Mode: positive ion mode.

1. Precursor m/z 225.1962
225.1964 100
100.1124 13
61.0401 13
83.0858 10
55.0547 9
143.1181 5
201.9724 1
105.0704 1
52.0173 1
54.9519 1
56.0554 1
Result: Neutral formula C13H24N2O ([M+H]+); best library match Dicyclohexylurea, SMILES O=C(NC1CCCCC1)NC1CCCCC1. Elutes at 1021 s.
Assigned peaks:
- 225.1964 = C13H25N2O+ (precursor)
- 143.1181 = C7H15N2O+ (*NC(=O)NC1CCCCC1)
- 100.1124 = C6H14N+ (*NC1CCCCC1)
- 83.0858 = C6H11+ (*C1CCCCC1)
- 55.0547 = C4H7+

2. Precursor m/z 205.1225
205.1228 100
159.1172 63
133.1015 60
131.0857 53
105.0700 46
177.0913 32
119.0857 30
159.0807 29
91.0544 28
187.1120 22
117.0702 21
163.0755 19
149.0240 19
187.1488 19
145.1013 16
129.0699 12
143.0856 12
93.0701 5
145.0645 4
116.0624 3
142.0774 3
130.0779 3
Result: The ion is C13H17O2+. Elutes at 1002 s.
Assigned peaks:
- 205.1228 = C13H17O2+ (precursor)
- 187.1120 = C13H15O+ (H2O lost)
- 177.0913 = C11H13O2+ (C2H4 lost)
- 163.0755 = C10H11O2+ (C3H6 lost)
- 159.1172 = C12H15+ (CH2O2 lost)
- 159.0807 = C11H11O+ (C2H6O lost)
- 145.1013 = C11H13+ (C2H4O2 lost)
- 145.0645 = C10H9O+ (C3H8O lost)
- 143.0856 = C11H11+ (C2H6O2 lost)
- 133.1015 = C10H13+ (C3H4O2 lost)
- 131.0857 = C10H11+ (C3H6O2 lost)
- 129.0699 = C10H9+ (C3H8O2 lost)
- 119.0857 = C9H11+ (C4H6O2 lost)
- 117.0702 = C9H9+ (C4H8O2 lost)
- 105.0700 = C8H9+
- 93.0701 = C7H9+
- 91.0544 = C7H7+

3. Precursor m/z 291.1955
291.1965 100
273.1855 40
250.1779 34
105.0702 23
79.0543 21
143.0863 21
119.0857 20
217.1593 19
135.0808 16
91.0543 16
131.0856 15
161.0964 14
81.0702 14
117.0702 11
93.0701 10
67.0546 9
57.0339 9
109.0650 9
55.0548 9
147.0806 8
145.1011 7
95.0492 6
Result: The ion is C18H27O3+. Elutes at 1007 s.
Assigned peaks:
- 291.1965 = C18H27O3+ (precursor)
- 273.1855 = C18H25O2+ (H2O lost)
- 217.1593 = C15H21O+ (C3H6O2 lost)
- 161.0964 = C11H13O+
- 147.0806 = C10H11O+
- 145.1011 = C11H13+
- 143.0863 = C11H11+
- 135.0808 = C9H11O+
- 131.0856 = C10H11+
- 119.0857 = C9H11+
- 117.0702 = C9H9+
- 109.0650 = C7H9O+
- 105.0702 = C8H9+
- 95.0492 = C6H7O+
- 93.0701 = C7H9+
- 91.0543 = C7H7+
- 81.0702 = C6H9+
- 79.0543 = C6H7+
- 67.0546 = C5H7+
- 57.0339 = C3H5O+
- 55.0548 = C4H7+

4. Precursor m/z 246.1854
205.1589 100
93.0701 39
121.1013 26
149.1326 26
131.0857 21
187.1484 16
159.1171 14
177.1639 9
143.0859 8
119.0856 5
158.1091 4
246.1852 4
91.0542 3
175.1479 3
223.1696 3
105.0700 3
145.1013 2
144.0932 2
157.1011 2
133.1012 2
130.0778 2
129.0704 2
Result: The ion is C16H24NO+. Elutes at 1029 s.
Assigned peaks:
- 246.1852 = C16H24NO+ (precursor)
- 205.1589 = C14H21O+ (C2H3N lost)
- 187.1484 = C14H19+ (C2H5NO lost)
- 177.1639 = C13H21+ (C3H3NO lost)
- 159.1171 = C12H15+ (C4H9NO lost)
- 149.1326 = C11H17+ (C5H7NO lost)
- 143.0859 = C11H11+
- 131.0857 = C10H11+
- 121.1013 = C9H13+
- 119.0856 = C9H11+
- 93.0701 = C7H9+

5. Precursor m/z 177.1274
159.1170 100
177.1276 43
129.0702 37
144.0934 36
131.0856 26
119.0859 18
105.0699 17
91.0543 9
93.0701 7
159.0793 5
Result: Likely formula C12H16O ([M+H]+, ion C12H17O+). Elutes at 1027 s.
Assigned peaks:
- 177.1276 = C12H17O+ (precursor)
- 159.1170 = C12H15+ (H2O lost)
- 144.0934 = C11H12+•
- 131.0856 = C10H11+ (C2H6O lost)
- 129.0702 = C10H9+ (C2H8O lost)
- 119.0859 = C9H11+ (C3H6O lost)
- 105.0699 = C8H9+ (C4H8O lost)
- 93.0701 = C7H9+ (C5H8O lost)
- 91.0543 = C7H7+ (C5H10O lost)

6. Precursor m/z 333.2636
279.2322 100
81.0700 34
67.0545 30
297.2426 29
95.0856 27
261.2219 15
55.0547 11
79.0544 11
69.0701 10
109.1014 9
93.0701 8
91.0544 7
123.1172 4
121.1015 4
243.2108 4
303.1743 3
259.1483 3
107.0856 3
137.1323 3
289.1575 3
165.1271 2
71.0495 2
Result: Likely formula C18H36O5 ([M+H]+, ion C18H37O5+). Likely class: Fatty Acyls. Elutes at 975 s.
Assigned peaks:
- 297.2426 = C18H33O3+ (2 H2O lost)
- 279.2322 = C18H31O2+ (3 H2O lost)
- 261.2219 = C18H29O+ (H8O4 lost)
- 109.1014 = C8H13+
- 95.0856 = C7H11+
- 93.0701 = C7H9+
- 91.0544 = C7H7+
- 81.0700 = C6H9+
- 79.0544 = C6H7+
- 69.0701 = C5H9+
- 67.0545 = C5H7+
- 55.0547 = C4H7+

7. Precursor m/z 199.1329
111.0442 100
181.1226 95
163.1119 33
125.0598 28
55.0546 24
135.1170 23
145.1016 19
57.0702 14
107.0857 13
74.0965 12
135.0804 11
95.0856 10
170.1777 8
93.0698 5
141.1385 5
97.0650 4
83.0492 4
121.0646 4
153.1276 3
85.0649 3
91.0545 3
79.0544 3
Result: The ion is C11H19O3+. Elutes at 1015 s.
Assigned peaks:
- 181.1226 = C11H17O2+ (H2O lost)
- 163.1119 = C11H15O+ (2 H2O lost)
- 145.1016 = C11H13+ (3 H2O lost)
- 135.1170 = C10H15+ (CH2O2 + H2O lost)
- 135.0804 = C9H11O+ (C2H8O2 lost)
- 125.0598 = C7H9O2+ (C4H10O lost)
- 111.0442 = C6H7O2+ (C5H12O lost)
- 107.0857 = C8H11+ (C3H8O3 lost)
- 95.0856 = C7H11+
- 93.0698 = C7H9+
- 57.0702 = C4H9+
- 55.0546 = C4H7+

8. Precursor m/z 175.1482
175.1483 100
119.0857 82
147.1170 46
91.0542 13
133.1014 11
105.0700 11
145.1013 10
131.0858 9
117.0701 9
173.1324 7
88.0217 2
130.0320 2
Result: The ion is C13H19+. Elutes at 1030 s.
Assigned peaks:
- 175.1483 = C13H19+ (precursor)
- 147.1170 = C11H15+ (C2H4 lost)
- 145.1013 = C11H13+ (C2H6 lost)
- 133.1014 = C10H13+ (C3H6 lost)
- 131.0858 = C10H11+ (C3H8 lost)
- 119.0857 = C9H11+ (C4H8 lost)
- 117.0701 = C9H9+ (C4H10 lost)
- 105.0700 = C8H9+ (C5H10 lost)
- 91.0542 = C7H7+ (C6H12 lost)

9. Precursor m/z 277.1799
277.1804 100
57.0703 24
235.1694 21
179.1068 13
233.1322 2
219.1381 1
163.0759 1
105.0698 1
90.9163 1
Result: The ion is C17H25O3+. Elutes at 1030 s.
Assigned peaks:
- 277.1804 = C17H25O3+ (precursor)
- 235.1694 = C15H23O2+ (C2H2O lost)
- 219.1381 = C14H19O2+ (C3H6O lost)
- 179.1068 = C11H15O2+ (C6H10O lost)
- 163.0759 = C10H11O2+
- 57.0703 = C4H9+

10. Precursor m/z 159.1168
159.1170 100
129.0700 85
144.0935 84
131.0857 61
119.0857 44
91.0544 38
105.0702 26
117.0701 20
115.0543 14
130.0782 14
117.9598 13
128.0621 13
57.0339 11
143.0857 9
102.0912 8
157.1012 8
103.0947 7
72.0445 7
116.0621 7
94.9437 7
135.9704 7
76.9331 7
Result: The ion is C12H15+. Co-elutes with scan 5, which gives this ion as a fragment: possibly formed in the source. Elutes at 1027 s.
Assigned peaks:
- 159.1170 = C12H15+ (precursor)
- 144.0935 = C11H12+•
- 143.0857 = C11H11+ (CH4 lost)
- 131.0857 = C10H11+ (C2H4 lost)
- 130.0782 = C10H10+•
- 129.0700 = C10H9+ (C2H6 lost)
- 119.0857 = C9H11+ (C3H4 lost)
- 117.0701 = C9H9+ (C3H6 lost)
- 115.0543 = C9H7+ (C3H8 lost)
- 105.0702 = C8H9+ (C4H6 lost)
- 91.0544 = C7H7+ (C5H8 lost)

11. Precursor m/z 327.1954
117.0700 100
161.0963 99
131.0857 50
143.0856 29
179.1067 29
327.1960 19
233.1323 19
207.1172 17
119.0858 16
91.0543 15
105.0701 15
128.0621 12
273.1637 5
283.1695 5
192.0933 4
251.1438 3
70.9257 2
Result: The ion is C21H27O3+. Elutes at 1013 s.
Assigned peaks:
- 327.1960 = C21H27O3+ (precursor)
- 283.1695 = C19H23O2+ (C2H4O lost)
- 273.1637 = C21H21+ (3 H2O lost)
- 233.1323 = C18H17+ (C3H10O3 lost)
- 207.1172 = C16H15+
- 179.1067 = C11H15O2+
- 161.0963 = C11H13O+
- 143.0856 = C11H11+
- 131.0857 = C10H11+
- 128.0621 = C10H8+•
- 119.0858 = C9H11+
- 117.0700 = C9H9+
- 105.0701 = C8H9+
- 91.0543 = C7H7+

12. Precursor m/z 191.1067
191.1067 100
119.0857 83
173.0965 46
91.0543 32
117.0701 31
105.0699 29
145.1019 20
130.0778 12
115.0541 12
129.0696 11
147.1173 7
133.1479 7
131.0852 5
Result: The ion is C12H15O2+. Elutes at 1032 s.
Assigned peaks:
- 191.1067 = C12H15O2+ (precursor)
- 173.0965 = C12H13O+ (H2O lost)
- 147.1173 = C11H15+ (CO2 lost)
- 145.1019 = C11H13+ (CH2O2 lost)
- 131.0852 = C10H11+ (C2H4O2 lost)
- 130.0778 = C10H10+•
- 129.0696 = C10H9+ (C2H6O2 lost)
- 119.0857 = C9H11+ (C3H4O2 lost)
- 117.0701 = C9H9+ (C3H6O2 lost)
- 115.0541 = C9H7+ (C3H8O2 lost)
- 105.0699 = C8H9+ (C4H6O2 lost)
- 91.0543 = C7H7+

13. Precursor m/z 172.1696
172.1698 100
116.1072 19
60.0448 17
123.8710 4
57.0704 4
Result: Likely formula C10H21NO ([M+H]+, ion C10H22NO+). Elutes at 1027 s.
Assigned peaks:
- 172.1698 = C10H22NO+ (precursor)
- 116.1072 = C6H14NO+ (C4H8 lost)
- 60.0448 = C2H6NO+
- 57.0704 = C4H9+
Structure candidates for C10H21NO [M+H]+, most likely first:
- N,N-Dibutylacetamide, CCCCN(CCCC)C(C)=O: 0.12
- N,N-di(butan-2-yl)acetamide, CCC(C)N(C(C)=O)C(C)CC: 0.05
- not listed: 0.83

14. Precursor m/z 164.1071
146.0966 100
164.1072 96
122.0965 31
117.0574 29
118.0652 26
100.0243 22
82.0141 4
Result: Likely formula C10H13NO ([M+H]+, ion C10H14NO+). Elutes at 1021 s.
Assigned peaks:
- 164.1072 = C10H14NO+ (precursor)
- 146.0966 = C10H12N+ (H2O lost)
- 122.0965 = C8H12N+ (C2H2O lost)
- 118.0652 = C8H8N+ (C2H6O lost)
- 117.0574 = C8H7N+•

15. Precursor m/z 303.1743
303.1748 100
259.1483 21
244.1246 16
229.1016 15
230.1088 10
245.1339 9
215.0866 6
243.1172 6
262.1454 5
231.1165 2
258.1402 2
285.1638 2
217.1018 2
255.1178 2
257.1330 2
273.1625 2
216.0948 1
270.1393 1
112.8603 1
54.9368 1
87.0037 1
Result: The ion is C22H23O+. Elutes at 1031 s.
Assigned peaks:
- 303.1748 = C22H23O+ (precursor)
- 285.1638 = C22H21+ (H2O lost)
- 259.1483 = C20H19+ (C2H4O lost)
- 258.1402 = C20H18+•
- 257.1330 = C20H17+ (C2H6O lost)
- 255.1178 = C20H15+ (C2H8O lost)
- 244.1246 = C19H16+•
- 243.1172 = C19H15+ (C3H8O lost)
- 231.1165 = C18H15+ (C4H8O lost)
- 230.1088 = C18H14+•
- 229.1016 = C18H13+ (C4H10O lost)
- 217.1018 = C17H13+ (C5H10O lost)
- 215.0866 = C17H11+ (C5H12O lost)

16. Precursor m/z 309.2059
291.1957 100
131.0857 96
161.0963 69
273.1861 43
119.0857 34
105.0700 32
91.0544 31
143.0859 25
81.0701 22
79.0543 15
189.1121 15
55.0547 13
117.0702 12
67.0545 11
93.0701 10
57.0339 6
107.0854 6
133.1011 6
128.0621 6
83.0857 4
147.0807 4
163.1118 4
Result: The ion is C18H29O4+. Elutes at 1008 s.
Assigned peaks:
- 291.1957 = C18H27O3+ (H2O lost)
- 273.1861 = C18H25O2+ (2 H2O lost)
- 189.1121 = C9H17O4+
- 161.0963 = C11H13O+
- 147.0807 = C10H11O+
- 143.0859 = C11H11+
- 133.1011 = C10H13+
- 131.0857 = C10H11+
- 119.0857 = C9H11+
- 117.0702 = C9H9+
- 107.0854 = C8H11+
- 105.0700 = C8H9+
- 93.0701 = C7H9+
- 91.0544 = C7H7+
- 83.0857 = C6H11+
- 81.0701 = C6H9+
- 79.0543 = C6H7+
- 67.0545 = C5H7+
- 57.0339 = C3H5O+
- 55.0547 = C4H7+

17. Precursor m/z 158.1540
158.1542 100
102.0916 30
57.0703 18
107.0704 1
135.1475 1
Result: Likely formula C9H19NO ([M+H]+, ion C9H20NO+). Elutes at 1027 s.
Assigned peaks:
- 158.1542 = C9H20NO+ (precursor)
- 102.0916 = C5H12NO+ (C4H8 lost)
- 57.0703 = C4H9+
Structure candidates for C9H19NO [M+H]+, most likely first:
- N,N-dibutylformamide, CCCCN(C=O)CCCC: 0.35
- N-tert-butyl-2,2-dimethylpropanamide, CC(C)(C)NC(=O)C(C)(C)C: 0.07
- not listed: 0.58

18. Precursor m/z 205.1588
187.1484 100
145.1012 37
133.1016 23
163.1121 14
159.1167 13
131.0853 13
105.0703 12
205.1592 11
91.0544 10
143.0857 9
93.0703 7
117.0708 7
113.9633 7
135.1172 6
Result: The ion is C14H21O+. Elutes at 1018 s.
Assigned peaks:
- 205.1592 = C14H21O+ (precursor)
- 187.1484 = C14H19+ (H2O lost)
- 163.1121 = C11H15O+ (C3H6 lost)
- 159.1167 = C12H15+ (C2H6O lost)
- 145.1012 = C11H13+ (C3H8O lost)
- 143.0857 = C11H11+ (C3H10O lost)
- 135.1172 = C10H15+ (C4H6O lost)
- 133.1016 = C10H13+ (C4H8O lost)
- 131.0853 = C10H11+ (C4H10O lost)
- 117.0708 = C9H9+ (C5H12O lost)
- 105.0703 = C8H9+
- 93.0703 = C7H9+
- 91.0544 = C7H7+
Structure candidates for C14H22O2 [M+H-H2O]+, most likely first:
- 1-[3-(2-hydroxy-2-methylpropyl)phenyl]-2-methylpropan-2-ol, CC(C)(O)Cc1cccc(CC(C)(C)O)c1: 0.06
- 1-[4-(2-hydroxy-2-methylpropyl)phenyl]-2-methylpropan-2-ol, CC(C)(O)Cc1ccc(CC(C)(C)O)cc1: 0.04
- 1-[4-(1-hydroxy-2-methylpropyl)phenyl]-2-methylpropan-1-ol, CC(C)C(O)c1ccc(C(O)C(C)C)cc1: 0.03
- not listed: 0.87

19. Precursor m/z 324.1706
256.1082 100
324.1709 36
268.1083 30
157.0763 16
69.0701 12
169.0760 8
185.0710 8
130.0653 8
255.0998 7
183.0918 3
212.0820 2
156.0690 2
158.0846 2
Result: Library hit: neoechinulin A; C19H21N3O2; [M+H]+; C=CC(C)(C)c1[nH]c2ccccc2c1C=C1NC(=O)C(C)NC1=O. Ambiguous: C=CC(C)(C)c1[nH]c2ccccc2c1Cc1[nH]c(=O)c(C)nc1O fits too. Elutes at 980 s.
Assigned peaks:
- 324.1709 = C19H22N3O2+ (precursor)
- 268.1083 = C15H14N3O2+ (C4H8 lost)
- 256.1082 = C14H14N3O2+ (C5H8 lost)
- 185.0710 = C11H9N2O+
- 183.0918 = C12H11N2+
- 169.0760 = C11H9N2+
- 157.0763 = C10H9N2+
- 130.0653 = C9H8N+
- 69.0701 = C5H9+

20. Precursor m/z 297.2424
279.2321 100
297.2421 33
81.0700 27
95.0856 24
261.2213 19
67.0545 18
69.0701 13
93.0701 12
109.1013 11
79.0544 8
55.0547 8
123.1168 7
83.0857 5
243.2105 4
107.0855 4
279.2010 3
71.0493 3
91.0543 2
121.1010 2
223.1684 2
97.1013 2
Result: The ion is C18H33O3+. Elutes at 976 s.
Assigned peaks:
- 297.2421 = C18H33O3+ (precursor)
- 279.2321 = C18H31O2+ (H2O lost)
- 261.2213 = C18H29O+ (2 H2O lost)
- 123.1168 = C9H15+
- 109.1013 = C8H13+
- 95.0856 = C7H11+
- 93.0701 = C7H9+
- 83.0857 = C6H11+
- 81.0700 = C6H9+
- 79.0544 = C6H7+
- 69.0701 = C5H9+
- 67.0545 = C5H7+
- 55.0547 = C4H7+

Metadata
Mass spectrometer: Thermo Q-Exactive Focus
Sample metadata: run type: pooled QC
Dataset: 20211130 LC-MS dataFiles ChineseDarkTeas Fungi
Keywords: Chinese dark teas, fungi
Repository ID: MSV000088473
